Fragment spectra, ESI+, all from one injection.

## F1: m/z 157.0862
97.065, 100 "C6H9O+"
111.081, 69 "C7H11O+"
139.075, 57 "C8H11O2+"
128.951, 55
125.023, 40
146.961, 35
97.029, 34 "C5H5O2+"
125.003, 33
135.945, 28
99.044, 25 "C5H7O2+"
115.076, 23 "C6H11O2+"
113.072, 23
111.044, 21 "C6H7O2+"
83.050, 21 "C5H7O+"
83.086, 20 "C6H11+"
93.070, 18 "C7H9+"
153.956, 18
106.992, 16
95.050, 16 "C6H7O+"
90.948, 15
157.086, 14 "C8H13O3+ (precursor)"
97.008, 13
113.061, 12
125.961, 12
95.086, 12 "C7H11+"
88.969, 11
112.077, 10
76.040, 10
Call: Likely formula C8H12O3 ([M+H]+, ion C8H13O3+). Confidence 0.91. Retention 32 s.

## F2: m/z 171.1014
95.050, 100 "C6H7O+"
153.091, 97 "C9H13O2+"
111.081, 92 "C7H11O+"
148.977, 63
125.060, 58 "C7H9O2+"
139.039, 57
109.065, 53 "C7H9O+"
111.044, 52 "C6H7O2+"
99.081, 49 "C6H11O+"
89.071, 43
81.070, 41 "C6H9+"
97.065, 38 "C6H9O+"
83.050, 37 "C5H7O+"
127.076, 28 "C7H11O2+"
79.055, 26 "C6H7+"
93.070, 26 "C7H9+"
99.044, 26 "C5H7O2+"
113.060, 23 "C6H9O2+"
130.967, 23
107.086, 20 "C8H11+"
155.107, 19
125.098, 16
85.065, 16 "C5H9O+"
137.060, 16 "C8H9O2+"
83.086, 15 "C6H11+"
95.086, 15 "C7H11+"
155.070, 14 "C8H11O3+"
153.055, 14
Call: Composition C9H15O3+; not identified further. Confidence 1.00. Retention 41 s.

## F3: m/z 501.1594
501.158, 100 "C20H30NaO13+ (precursor)"
317.084, 16 "C11H18NaO9+"
206.058, 5 "C11H10O4+•"
369.119, 3 "C17H21O9+"
341.088, 2 "C15H17O9+"
207.064, 1
169.049, 1 "C8H9O4+"
166.088, 1
219.261, 1
120.082, 1
294.878, 1
318.091, 1
438.810, 1
223.905, 1
Call: Likely formula C20H30O13 ([M+Na]+, ion C20H30NaO13+). Confidence 0.93. Retention 35 s.

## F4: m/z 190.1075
140.071, 100 "C7H10NO2+"
101.060, 31 "C5H9O2+"
129.055, 30 "C6H9O3+"
158.081, 29 "C7H12NO3+"
130.086, 9 "C6H12NO2+"
141.074, 8
112.076, 6 "C6H10NO+"
167.977, 4
190.108, 3 "C8H16NO4+ (precursor)"
139.982, 3
130.058, 3
105.963, 3
159.085, 3
102.063, 2
95.050, 2
Call: Composition C8H16NO4+; not identified further. Confidence 1.00. Retention 39 s.

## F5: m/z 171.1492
171.149, 100 "C9H19N2O+ (precursor)"
89.071, 75 "C3H9N2O+"
139.039, 18
83.087, 17
111.044, 10
97.103, 6
81.071, 4
107.087, 3
97.066, 2
93.071, 2
153.093, 2
90.075, 2
95.050, 2
85.066, 2
95.087, 2
125.098, 2
111.082, 2
155.034, 2
79.055, 2
Call: Likely formula C9H18N2O ([M+H]+, ion C9H19N2O+). Confidence 0.91. Retention 30 s.
Candidates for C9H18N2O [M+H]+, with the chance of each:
- 3-Cyclohexyl-1,1-dimethylurea, CN(C)C(=O)NC1CCCCC1: 25%
- 1-Cyclohexyl-3-ethylurea, CCNC(=O)NC1CCCCC1: 5%
- other: 70%

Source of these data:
Listed for the study as a whole: Homo sapiens, environmental samples
Acquired on: Orbitrap (Q-Exactive)
Study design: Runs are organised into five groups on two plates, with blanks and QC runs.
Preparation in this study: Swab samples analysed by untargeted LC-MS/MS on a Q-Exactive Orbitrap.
Run details: material: swab
